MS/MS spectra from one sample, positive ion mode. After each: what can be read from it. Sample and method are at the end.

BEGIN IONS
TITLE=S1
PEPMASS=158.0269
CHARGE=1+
53.0393 76 C4H5+
77.0392 93 C6H5+ (loss of H3NO2S)
78.9976 22
81.0341 24
95.0496 999 C6H7O+ (loss of HNOS)
97.0080 107
105.0451 283
106.9923 213
125.0026 515
141.0004 736 C6H5O2S+ (loss of NH3)
END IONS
The ion is C6H8NO2S+. Class: Benzene and substituted derivatives. Confidence 1.00. RT 970 s.

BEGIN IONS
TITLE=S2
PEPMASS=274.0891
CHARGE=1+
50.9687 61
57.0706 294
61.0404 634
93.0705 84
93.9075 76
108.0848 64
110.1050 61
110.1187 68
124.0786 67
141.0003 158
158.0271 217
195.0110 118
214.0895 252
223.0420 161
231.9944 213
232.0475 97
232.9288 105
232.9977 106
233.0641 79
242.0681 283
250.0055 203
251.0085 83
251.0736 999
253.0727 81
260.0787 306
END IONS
No confident match or formula. RT 913 s.

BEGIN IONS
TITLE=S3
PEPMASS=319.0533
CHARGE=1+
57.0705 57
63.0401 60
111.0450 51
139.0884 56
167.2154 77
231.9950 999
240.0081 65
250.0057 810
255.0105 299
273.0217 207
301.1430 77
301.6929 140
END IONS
No confident match or formula. RT 967 s.

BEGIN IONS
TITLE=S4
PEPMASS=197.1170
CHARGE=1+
57.0706 211 C4H9+
81.0704 75 C6H9+
93.0704 80 C7H9+
95.0497 71 C6H7O+
95.0860 117 C7H11+
105.0703 54 C8H9+ (loss of C3H8O3)
107.0859 181 C8H11+ (loss of C3H6O3)
109.0651 64 C7H9O+ (loss of C4H8O2)
109.1016 97 C8H13+ (loss of C3H4O3)
119.0858 146 C9H11+ (loss of C2H6O3)
121.0650 38 C8H9O+ (loss of C3H8O2)
123.0806 177 C8H11O+ (loss of C3H6O2)
133.1013 200 C10H13+ (loss of CH2O2 + H2O)
135.1169 269 C10H15+ (loss of CH2O3)
137.0597 146 C8H9O2+ (loss of C3H8O)
137.0962 206 C9H13O+ (loss of C2H4O2)
139.9880 47
151.0752 74 C9H11O2+ (loss of C2H6O)
151.1118 93 C10H15O+ (loss of CH2O2)
161.0960 167 C11H13O+ (loss of 2 H2O)
165.0458 147
165.0546 41
165.0911 166 C10H13O2+ (loss of CH4O)
174.0511 89
179.0706 40
179.1067 733 C11H15O2+ (loss of H2O)
194.0111 56
197.1173 999 C11H17O3+ (precursor)
END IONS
Ion C11H17O3+, likely [M+H]+ of C11H16O3; structure open. Confidence 0.74. RT 908 s.
Candidates for C11H16O3 [M+H]+, with the chance of each: Loliolide, CC1(C)CC(O)CC2(C)OC(=O)C=C12: 20%; not listed: 80%

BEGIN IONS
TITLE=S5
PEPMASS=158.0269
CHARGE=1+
53.0393 71 C4H5+
77.0392 88 C6H5+ (loss of H3NO2S)
78.9976 20
81.0341 25
95.0496 999 C6H7O+ (loss of HNOS)
97.0080 100
105.0451 280
106.9923 178
125.0026 455
141.0004 793 C6H5O2S+ (loss of NH3)
END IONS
The ion is C6H8NO2S+. Class: Benzene and substituted derivatives. Confidence 1.00. RT 942 s.

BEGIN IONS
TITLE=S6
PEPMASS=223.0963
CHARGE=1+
81.0704 121 C6H9+
93.0703 123 C7H9+
95.0860 125 C7H11+
107.0859 139 C8H11+
111.0443 94 C6H7O2+
119.0857 92 C9H11+
121.0651 145 C8H9O+
121.1012 147 C9H13+
135.0804 183 C9H11O+ (loss of C3H4O3)
145.1013 115 C11H13+ (loss of CH2O4)
149.0233 999 C8H5O3+ (loss of C4H10O)
149.0597 189 C9H9O2+ (loss of C3H6O2)
149.0709 107
149.0961 176 C10H13O+ (loss of C2H2O3)
159.1169 148
163.0753 319 C10H11O2+ (loss of C2H4O2)
163.0864 120
163.1117 263
177.0546 264 C10H9O3+ (loss of C2H6O)
177.0906 165 C11H13O2+ (loss of CH2O2)
177.1274 173
191.0701 93 C11H11O3+ (loss of CH4O)
195.1015 92 C11H15O3+ (loss of CO)
199.9967 111
205.0858 108 C12H13O3+ (loss of H2O)
205.1220 213
219.1929 267
223.0955 454 C12H15O4+ (precursor)
END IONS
Ion C12H15O4+, likely [M+H]+ of C12H14O4; structure open. Confidence 1.00. RT 897 s.
Candidates for C12H14O4 [M+H]+, with the chance of each: Diethyl phthalate, CCOC(=O)c1ccccc1C(=O)OCC: 16%; Monobutyl phthalate, CCCCOC(=O)c1ccccc1C(=O)O: 4%; not listed: 80%

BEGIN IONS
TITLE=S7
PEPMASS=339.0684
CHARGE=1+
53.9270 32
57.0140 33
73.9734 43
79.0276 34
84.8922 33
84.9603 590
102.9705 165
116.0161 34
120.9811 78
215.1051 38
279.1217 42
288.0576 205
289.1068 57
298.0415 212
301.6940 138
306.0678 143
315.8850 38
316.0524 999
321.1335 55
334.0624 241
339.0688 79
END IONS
Unknown. RT 963 s.

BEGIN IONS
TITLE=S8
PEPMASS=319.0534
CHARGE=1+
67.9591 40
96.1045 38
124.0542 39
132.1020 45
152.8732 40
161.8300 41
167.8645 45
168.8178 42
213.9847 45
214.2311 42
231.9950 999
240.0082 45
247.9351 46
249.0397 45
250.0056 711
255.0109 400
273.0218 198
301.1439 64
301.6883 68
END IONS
No annotation. RT 985 s.

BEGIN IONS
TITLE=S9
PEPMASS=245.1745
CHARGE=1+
69.0706 252 C5H9+
79.0548 194 C6H7+
81.0705 292 C6H9+
83.0861 434 C6H11+
93.0703 387 C7H9+
95.0495 197 C6H7O+
95.0859 292 C7H11+
97.0652 336 C6H9O+
107.0856 295 C8H11+
111.0807 198 C7H11O+
121.1013 306 C9H13+
135.1168 724 C10H15+
143.0858 211 C11H11+
145.1010 262 C11H13+
149.1324 920 C11H17+ (loss of C2H8O4)
153.1273 507 C10H17O+ (loss of C3H8O3)
157.1012 408 C12H13+ (loss of CH12O4)
159.1169 323 C12H15+ (loss of CH10O4)
163.1118 355 C11H15O+ (loss of C2H10O3)
167.1428 382 C11H19O+ (loss of C2H6O3)
171.1167 264
185.0959 309
185.1328 410
199.1118 386
203.1071 195
227.1052 208
231.1592 999 C12H23O4+ (loss of CH2)
245.1750 990 C13H25O4+ (precursor)
END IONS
Ion C13H25O4+, likely [M+H]+ of C13H24O4; structure open. Confidence 0.94. RT 894 s.
Candidates for C13H24O4 [M+H]+, with the chance of each: Brassylic acid, O=C(O)CCCCCCCCCCCC(=O)O: 20%; 12-methoxy-12-oxododecanoic acid, COC(=O)CCCCCCCCCCC(=O)O: 16%; not listed: 64%

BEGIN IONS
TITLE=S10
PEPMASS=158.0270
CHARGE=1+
53.0394 77 C4H5+
77.0392 96 C6H5+ (loss of H3NO2S)
81.0341 25
95.0496 999 C6H7O+ (loss of HNOS)
97.0081 93
105.0451 290
106.9923 158
125.0027 416
141.0005 766 C6H5O2S+ (loss of NH3)
END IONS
The ion is C6H8NO2S+. Class: Benzene and substituted derivatives. Confidence 1.00. RT 983 s.

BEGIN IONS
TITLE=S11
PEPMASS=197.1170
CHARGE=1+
57.0706 198 C4H9+
81.0704 80 C6H9+
91.0547 42 C7H7+
93.0703 65 C7H9+
95.0496 69 C6H7O+
95.0860 116 C7H11+
105.0702 51 C8H9+ (loss of C3H8O3)
107.0858 171 C8H11+ (loss of C3H6O3)
109.0651 71 C7H9O+ (loss of C4H8O2)
109.1016 86 C8H13+ (loss of C3H4O3)
119.0856 148 C9H11+ (loss of C2H6O3)
121.0649 38 C8H9O+ (loss of C3H8O2)
123.0806 154 C8H11O+ (loss of C3H6O2)
133.1012 169 C10H13+ (loss of CH2O2 + H2O)
135.1168 320 C10H15+ (loss of CH2O3)
137.0597 128 C8H9O2+ (loss of C3H8O)
137.0961 217 C9H13O+ (loss of C2H4O2)
141.0546 40 C7H9O3+ (loss of C4H8)
151.0753 70 C9H11O2+ (loss of C2H6O)
151.1115 84 C10H15O+ (loss of CH2O2)
161.0960 170 C11H13O+ (loss of 2 H2O)
165.0458 129
165.0544 38
165.0911 172 C10H13O2+ (loss of CH4O)
174.0510 115
179.1065 689 C11H15O2+ (loss of H2O)
194.0108 48
197.1172 999 C11H17O3+ (precursor)
END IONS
Ion C11H17O3+, likely [M+H]+ of C11H16O3; structure open. Confidence 0.74. RT 943 s.
Candidates for C11H16O3 [M+H]+, with the chance of each: Loliolide, CC1(C)CC(O)CC2(C)OC(=O)C=C12: 20%; not listed: 80%

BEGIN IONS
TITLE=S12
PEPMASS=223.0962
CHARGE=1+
93.0702 100 C7H9+
95.0860 95 C7H11+
107.0860 158 C8H11+
121.0653 120 C8H9O+
121.1014 177 C9H13+
123.0808 86 C8H11O+
135.0806 180 C9H11O+ (loss of C3H4O3)
135.1169 100 C10H15+ (loss of C2O4)
145.1015 107 C11H13+ (loss of CH2O4)
149.0233 999 C8H5O3+ (loss of C4H10O)
149.0598 144 C9H9O2+ (loss of C3H6O2)
149.0962 112 C10H13O+ (loss of C2H2O3)
149.1325 88
159.1166 99
163.0754 226 C10H11O2+ (loss of C2H4O2)
163.1117 288
165.0914 140 C10H13O2+ (loss of C2H2O2)
176.9810 100
177.0544 311 C10H9O3+ (loss of C2H6O)
177.0913 151 C11H13O2+ (loss of CH2O2)
177.1276 120
187.1119 130
191.0706 84 C11H11O3+ (loss of CH4O)
191.1067 133
199.9967 192
205.0859 112 C12H13O3+ (loss of H2O)
205.1223 270
223.0959 582 C12H15O4+ (precursor)
END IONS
The ion is C12H15O4+. Confidence 1.00. RT 923 s.

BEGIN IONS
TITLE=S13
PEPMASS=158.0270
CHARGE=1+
53.0394 85 C4H5+
77.0392 92 C6H5+ (loss of H3NO2S)
78.9977 25
81.0341 24
95.0496 999 C6H7O+ (loss of HNOS)
97.0081 133
105.0451 302
106.9923 219
115.9644 22
125.0027 554
141.0004 757 C6H5O2S+ (loss of NH3)
END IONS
The ion is C6H8NO2S+. Class: Benzene and substituted derivatives. Confidence 1.00. RT 977 s.

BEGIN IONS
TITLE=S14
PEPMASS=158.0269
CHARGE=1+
53.0393 61 C4H5+
77.0391 94 C6H5+ (loss of H3NO2S)
81.0340 28
95.0495 999 C6H7O+ (loss of HNOS)
97.0080 98
105.0450 298
106.9922 164
125.0026 421
141.0004 757 C6H5O2S+ (loss of NH3)
END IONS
The ion is C6H8NO2S+. Class: Benzene and substituted derivatives. Confidence 1.00. RT 949 s.

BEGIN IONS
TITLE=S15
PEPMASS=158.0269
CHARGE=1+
53.0393 59 C4H5+
77.0392 95 C6H5+ phenyl
81.0341 24 C5H5O+ (loss of CH3NOS)
95.0496 999 C6H7O+ (loss of HNOS)
97.0080 79
105.0451 281
106.9923 141
125.0026 347
141.0004 743 C6H5O2S+ (loss of NH3)
END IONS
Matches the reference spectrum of Benzenesulfonamide. Formula C6H7NO2S, ion [M+H]+, structure N=S(=O)(O)c1ccccc1. RT 910 s.

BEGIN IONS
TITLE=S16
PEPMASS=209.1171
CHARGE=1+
57.0706 410 C4H9+
81.0705 174 C6H9+
93.0705 249 C7H9+
95.0497 181 C6H7O+
95.0860 234 C7H11+
107.0861 337 C8H11+
109.0653 153 C7H9O+
109.1015 269 C8H13+
119.0859 151 C9H11+ (loss of C3H6O3)
121.0650 219 C8H9O+ (loss of C4H8O2)
121.1012 338 C9H13+ (loss of C3H4O3)
135.0804 478 C9H11O+ (loss of C3H6O2)
135.1170 266 C10H15+ (loss of C2H2O3)
145.1009 174 C11H13+ (loss of CH2O2 + H2O)
149.0598 228 C9H9O2+ (loss of C3H8O)
149.0961 724 C10H13O+ (loss of C2H4O2)
149.1327 208
163.0750 145 C10H11O2+ (loss of C2H6O)
163.1118 300 C11H15O+ (loss of CH2O2)
165.0460 274
167.0703 199 C9H11O3+ (loss of C3H6)
167.1069 166 C10H15O2+ (loss of C2H2O)
174.0515 170
177.0549 277
177.0909 166 C11H13O2+ (loss of CH4O)
191.1061 404 C12H15O2+ (loss of H2O)
191.1432 231
209.1173 999 C12H17O3+ (precursor)
END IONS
The ion is C12H17O3+. Confidence 1.00. RT 902 s.
Candidates for C12H16O3 [M+H]+, with the chance of each: Anisyl butyrate, CCCC(=O)OCc1ccc(OC)cc1: 16%; not listed: 84%

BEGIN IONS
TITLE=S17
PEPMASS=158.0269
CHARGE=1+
53.0393 77 C4H5+
77.0392 94 C6H5+ (loss of H3NO2S)
78.9976 23
81.0340 28
95.0496 999 C6H7O+ (loss of HNOS)
97.0080 103
105.0451 269
106.9923 181
125.0026 455
141.0004 745 C6H5O2S+ (loss of NH3)
END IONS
The ion is C6H8NO2S+. Class: Benzene and substituted derivatives. Confidence 1.00. RT 956 s.

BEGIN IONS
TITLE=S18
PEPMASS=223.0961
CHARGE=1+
93.0702 105 C7H9+
95.0858 126 C7H11+
107.0859 180 C8H11+
121.0650 128 C8H9O+
121.1012 143 C9H13+
123.0807 86 C8H11O+
131.0854 95 C10H11+ (loss of C2H4O4)
135.0803 219 C9H11O+ (loss of C3H4O3)
135.1168 117 C10H15+ (loss of C2O4)
145.1009 141 C11H13+ (loss of CH2O4)
149.0233 999 C8H5O3+ (loss of C4H10O)
149.0598 175 C9H9O2+ (loss of C3H6O2)
149.0959 109 C10H13O+ (loss of C2H2O3)
163.0389 96 C9H7O3+ (loss of C3H8O)
163.0754 282 C10H11O2+ (loss of C2H4O2)
163.1117 275
165.0908 134 C10H13O2+ (loss of C2H2O2)
176.9801 86
177.0543 291 C10H9O3+ (loss of C2H6O)
177.0909 160 C11H13O2+ (loss of CH2O2)
177.1274 183
191.0703 89 C11H11O3+ (loss of CH4O)
199.9966 170
205.0858 153 C12H13O3+ (loss of H2O)
205.1225 270
221.1871 131
221.2007 157
223.0952 424 C12H15O4+ (precursor)
END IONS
The ion is C12H15O4+. Confidence 1.00. RT 917 s.

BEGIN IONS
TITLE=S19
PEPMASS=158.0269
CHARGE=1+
53.0394 67 C4H5+
77.0392 88 C6H5+ (loss of H3NO2S)
81.0341 26
95.0496 999 C6H7O+ (loss of HNOS)
97.0081 112
105.0451 283
106.9923 204
111.9687 26
125.0027 507
141.0004 742 C6H5O2S+ (loss of NH3)
END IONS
The ion is C6H8NO2S+. Class: Benzene and substituted derivatives. Confidence 1.00. RT 899 s.

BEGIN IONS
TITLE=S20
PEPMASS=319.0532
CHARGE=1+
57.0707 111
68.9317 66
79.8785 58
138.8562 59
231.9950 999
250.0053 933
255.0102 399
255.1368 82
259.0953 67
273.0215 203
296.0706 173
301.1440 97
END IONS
Unassigned. RT 953 s.

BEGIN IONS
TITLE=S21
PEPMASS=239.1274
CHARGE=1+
59.0499 138 C3H7O+
89.0601 275 C4H9O2+
105.0338 238 C7H5O+
107.0858 175 C8H11+
109.1014 198 C8H13+
119.0856 157 C9H11+
121.1013 161 C9H13+
123.0806 224 C8H11O+
133.1010 161 C10H13+
137.0592 139 C8H9O2+
137.0960 175 C9H13O+
147.1168 143 C11H15+ (loss of C2H4O4)
161.0959 253 C11H13O+ (loss of C2H6O3)
163.0752 172 C10H11O2+ (loss of C3H8O2)
165.0909 182 C10H13O2+ (loss of C3H6O2)
175.1117 169 C12H15O+ (loss of CH2O2 + H2O)
179.0703 210 C10H11O3+ (loss of C3H8O)
179.1066 381 C11H15O2+ (loss of C2H4O2)
193.0858 209 C11H13O3+ (loss of C2H6O)
193.1222 211 C12H17O2+ (loss of CH2O2)
203.1065 285 C13H15O2+ (loss of 2 H2O)
207.0652 154
207.1013 235 C12H15O3+ (loss of CH4O)
207.1381 201
221.1174 474 C13H17O3+ (loss of H2O)
221.1530 175
234.0274 139
239.1268 999 C13H19O4+ (precursor)
END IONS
Ion C13H19O4+, likely [M+H]+ of C13H18O4; structure open. Confidence 0.92. RT 904 s.

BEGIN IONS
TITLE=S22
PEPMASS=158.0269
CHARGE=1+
53.0393 72 C4H5+
77.0392 90 C6H5+ (loss of H3NO2S)
81.0340 28
95.0496 999 C6H7O+ (loss of HNOS)
97.0080 112
105.0451 299
106.9923 198
125.0026 477
141.0004 775 C6H5O2S+ (loss of NH3)
END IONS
The ion is C6H8NO2S+. Class: Benzene and substituted derivatives. Confidence 1.00. RT 962 s.

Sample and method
Species named by the depositors: Synechococcus and Environmental
Acquired on: Q-Exactive HF
Preparation in this study: DOM extracted on PPL solid phase; LC-MS/MS on Q-Exactive HF in positive mode, data-dependent MS2.
Study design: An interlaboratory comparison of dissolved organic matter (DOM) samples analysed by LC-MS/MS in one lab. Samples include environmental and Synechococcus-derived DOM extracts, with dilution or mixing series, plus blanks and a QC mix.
Method: Q-Exactive HF, positive mode, MS2
Title: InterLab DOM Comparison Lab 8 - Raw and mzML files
Tags: InterLab DOM Samples
